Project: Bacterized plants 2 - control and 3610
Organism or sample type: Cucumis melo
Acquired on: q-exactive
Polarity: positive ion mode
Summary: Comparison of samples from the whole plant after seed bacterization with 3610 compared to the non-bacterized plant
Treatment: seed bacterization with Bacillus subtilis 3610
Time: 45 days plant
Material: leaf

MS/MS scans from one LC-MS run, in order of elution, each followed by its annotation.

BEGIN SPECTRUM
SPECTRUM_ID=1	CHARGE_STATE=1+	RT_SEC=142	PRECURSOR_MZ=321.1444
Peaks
122.0601	0.191 (C7H8NO+ loss of C9H13NO4)
136.0757	0.127 (C8H10NO+ loss of C8H11NO4)
164.0708	1.000 (C9H10NO2+ loss of C7H11NO3)
182.0813	0.740 (C9H12NO3+ loss of C7H9NO2)
END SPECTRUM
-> The ion is C16H21N2O5+.

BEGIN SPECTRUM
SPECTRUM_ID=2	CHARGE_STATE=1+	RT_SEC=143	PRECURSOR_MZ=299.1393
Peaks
85.0287	0.039
96.0810	0.052 (C6H10N+)
110.0964	0.159 (C7H12N+ loss of C10H7NO3)
120.0806	0.035
124.0751	0.031
136.0750	0.030
137.0235	1.000 (C7H5O3+ loss of C10H14N2)
138.0914	0.215 (C8H12NO+ loss of C9H7NO2)
146.0598	0.240 (C9H8NO+ loss of C8H11NO2)
166.0863	0.401 (C9H12NO2+ loss of C8H7NO)
253.1223	0.035
267.1127	0.055 (C16H15N2O2+ loss of CH4O)
271.1357	0.041
281.1260	0.035
END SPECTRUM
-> The ion is C17H19N2O3+.

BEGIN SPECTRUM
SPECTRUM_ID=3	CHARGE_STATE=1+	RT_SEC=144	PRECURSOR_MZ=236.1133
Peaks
97.0649	0.188 (C6H9O+ loss of C3H9NO5)
113.0598	0.734 (C6H9O2+ loss of C3H9NO4)
115.0754	0.540 (C6H11O2+ loss of C3H7NO4)
159.0654	1.000 (C7H11O4+ loss of C2H7NO2)
END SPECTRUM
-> C9H18NO6+; most likely C9H14O6 as [M+NH4]+. No structure assigned.
Possible structures for C9H14O6 [M+NH4]+ (probability): triacetin, CC(=O)OCC(COC(C)=O)OC(C)=O: 0.22 | none of these: 0.78

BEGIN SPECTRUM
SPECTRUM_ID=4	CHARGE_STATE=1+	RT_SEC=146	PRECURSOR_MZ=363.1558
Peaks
108.0809	0.078 (C7H10N+)
124.0757	0.116 (C7H10NO+)
136.0759	0.074 (C8H10NO+)
166.0862	0.095 (C9H12NO2+ loss of C9H11NO4)
257.1286	0.799 (C15H17N2O2+ loss of C3H6O4)
275.1385	0.279 (C15H19N2O3+ loss of C3H4O3)
285.1231	1.000 (C16H17N2O3+ loss of C2H6O3)
287.1033	0.145 (C15H15N2O4+ loss of C3H8O2)
303.1335	0.603 (C16H19N2O4+ loss of C2H4O2)
305.1135	0.090 (C15H17N2O5+ loss of C3H6O)
313.1180	0.533 (C17H17N2O4+ loss of CH6O2)
331.1288	0.640 (C17H19N2O5+ loss of CH4O)
345.1461	0.143
363.1561	0.606 (C18H23N2O6+ precursor)
END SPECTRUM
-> C18H23N2O6+; most likely C18H22N2O6 as [M+H]+. No structure assigned.

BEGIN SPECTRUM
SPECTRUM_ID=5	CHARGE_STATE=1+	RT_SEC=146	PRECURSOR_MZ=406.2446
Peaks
85.0286	0.085 (C4H5O2+)
97.0648	0.083 (C6H9O+)
107.0855	0.095 (C8H11+)
109.0650	0.176 (C7H9O+)
109.1011	0.089 (C8H13+)
121.1011	0.129 (C9H13+)
133.1012	0.553 (C10H13+)
147.1170	0.197 (C11H15+)
151.1125	0.116 (C10H15O+)
153.0914	0.162 (C9H13O2+)
173.1328	0.399 (C13H17+)
191.1432	0.614 (C13H19O+)
209.1537	0.872 (C13H21O2+ loss of C6H15NO6)
227.1644	1.000 (C13H23O3+ loss of C6H13NO5)
END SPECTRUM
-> C19H36NO8+; most likely C19H32O8 as [M+NH4]+. No structure assigned.

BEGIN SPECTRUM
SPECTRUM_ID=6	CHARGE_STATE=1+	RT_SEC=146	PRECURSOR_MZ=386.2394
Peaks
85.0285	0.122 (C4H5O2+)
89.0599	0.430 (C4H9O2+)
101.0962	0.057 (C6H13O+)
133.0861	0.271 (C6H13O3+)
145.1225	0.129 (C8H17O2+)
151.0968	0.308 (C6H15O4+)
207.1593	1.000 (C10H23O4+ loss of C6H13NO5)
339.2536	0.031
END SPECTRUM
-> C16H36NO9+; most likely C16H32O9 as [M+NH4]+. No structure assigned. Class: Organooxygen compounds.
Possible structures for C16H32O9 [M+NH4]+ (probability): CCCCOCCOCCOCCOC1OC(CO)C(O)C(O)C1O (in silico): 0.22 | none of these: 0.78

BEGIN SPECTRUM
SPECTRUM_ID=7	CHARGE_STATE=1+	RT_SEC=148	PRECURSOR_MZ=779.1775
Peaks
119.0494	0.023 (C8H7O+)
147.0443	0.119 (C9H7O2+)
155.8672	0.026
179.0558	0.047 (C6H11O6+)
234.0737	0.115
321.0361	0.045
351.0452	0.026
387.0536	0.032 (C13H16NaO12+)
392.3862	0.028
407.4960	0.028
453.0788	0.317 (C21H18NaO10+)
471.0903	0.053 (C21H20NaO11+)
659.1374	0.044 (C32H28NaO14+ loss of C4H8O4)
779.1792	1.000 (C36H36NaO18+ precursor)
END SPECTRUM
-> Isoorientin 2''-[p-coumaroyl-(->6)-glucoside], O=C(C=Cc1ccc(O)cc1)OCC1OC(OC2C(c3c(O)cc4oc(-c5ccc(O)c(O)c5)cc(=O)c4c3O)OC(CO)C(O)C2O)C(O)C(O)C1O or a close isomer (C36H36O18, [M+Na]+). Class: Flavonoids.
Possible structures for C36H36O18 [M+Na]+ (probability): Isoorientin 2''-[p-coumaroyl-(->6)-glucoside], O=C(C=Cc1ccc(O)cc1)OCC1OC(OC2C(c3c(O)cc4oc(-c5ccc(O)c(O)c5)cc(=O)c4c3O)OC(CO)C(O)C2O)C(O)C(O)C1O: 0.24 | none of these: 0.76

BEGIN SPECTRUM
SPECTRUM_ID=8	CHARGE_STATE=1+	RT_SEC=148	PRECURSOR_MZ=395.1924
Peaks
81.0338	0.084 (C5H5O+)
85.0286	0.360 (C4H5O2+)
87.0078	0.141 (C3H3O3+)
97.0285	0.159 (C5H5O2+)
99.0443	0.047 (C5H7O2+)
105.0183	0.348 (C3H5O4+)
109.0287	0.175 (C6H5O2+)
111.1169	0.585 (C8H15+)
127.0390	0.367 (C6H7O3+)
129.1275	1.000 (C8H17O+)
145.0497	0.089 (C6H9O4+)
147.1382	0.049 (C8H19O2+)
159.0290	0.043 (C6H7O5+)
231.0504	0.078
END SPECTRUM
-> C17H31O10+; most likely C17H30O10 as [M+H]+. No structure assigned.

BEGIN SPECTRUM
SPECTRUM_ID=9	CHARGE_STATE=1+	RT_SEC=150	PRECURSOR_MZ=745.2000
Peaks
151.0391	1.000 (C8H7O3+)
169.0495	0.063 (C8H9O4+)
182.0814	0.095
194.0817	0.078
212.0915	0.088
234.0736	0.050
271.1102	0.051
283.0601	0.277 (C16H11O5+)
291.8777	0.050
313.0689	0.774
337.0704	0.500 (C19H13O6+)
367.0834	0.088
379.0810	0.076 (C21H15O7+)
415.1002	0.065
END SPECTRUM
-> C35H37O18+; most likely C35H36O18 as [M+H]+. No structure assigned.
Possible structures for C35H36O18 [M+H]+ (probability): COc1cc(C(=O)OCC2OC(OC3C(c4c(O)cc5oc(-c6ccc(O)cc6)cc(=O)c5c4O)OC(CO)C(O)C3O)C(O)C(O)C2O)ccc1O (in silico): 0.10 | none of these: 0.90

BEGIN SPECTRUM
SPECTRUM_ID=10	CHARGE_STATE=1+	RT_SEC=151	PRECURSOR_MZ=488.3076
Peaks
85.0286	0.056 (C4H5O2+)
99.0804	0.042 (C6H11O+)
115.0754	0.050 (C6H11O2+)
117.0911	0.890 (C6H13O2+)
175.1331	0.302 (C9H19O3+)
193.1436	0.094 (C9H21O4+)
233.1752	0.072 (C12H25O4+)
251.1857	0.038
309.2270	1.000 (C15H33O6+ loss of C6H13NO5)
447.3460	0.038
END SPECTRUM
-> C21H46NO11+; most likely C21H42O11 as [M+NH4]+. No structure assigned.
Possible structures for C21H42O11 [M+NH4]+ (probability): CC(O)COC(C)COC(C)COC(C)COC(C)COC1OC(CO)C(O)C(O)C1O (in silico): 0.07 | CC(CO)OCC(C)OCC(C)OCC(C)OCC(C)OC1OC(CO)C(O)C(O)C1O (in silico): 0.06 | none of these: 0.87

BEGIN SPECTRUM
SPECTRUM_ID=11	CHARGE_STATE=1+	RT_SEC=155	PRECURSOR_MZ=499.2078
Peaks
84.0811	0.189 (C5H10N+)
111.0808	0.038
121.0284	1.000 (C7H5O2+)
130.0864	0.861 (C6H12NO2+)
250.1077	0.549 (C13H16NO4+)
END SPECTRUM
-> The ion is C26H31N2O8+.

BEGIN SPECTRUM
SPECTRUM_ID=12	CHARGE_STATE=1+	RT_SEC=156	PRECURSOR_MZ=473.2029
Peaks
105.0701	0.037
121.1011	0.034
123.0442	0.116 (C7H7O2+)
127.0390	0.045 (C6H7O3+)
133.1013	0.081 (C10H13+)
137.0597	0.053 (C8H9O2+)
137.0961	0.050 (C9H13O+)
139.1118	0.071 (C9H15O+)
147.1170	0.059 (C11H15+)
161.1327	0.044 (C12H17+)
163.1120	0.038
189.1277	0.135 (C13H17O+)
207.1382	1.000 (C13H19O2+)
225.1488	0.101 (C13H21O3+)
END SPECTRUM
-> The ion is C22H33O11+.
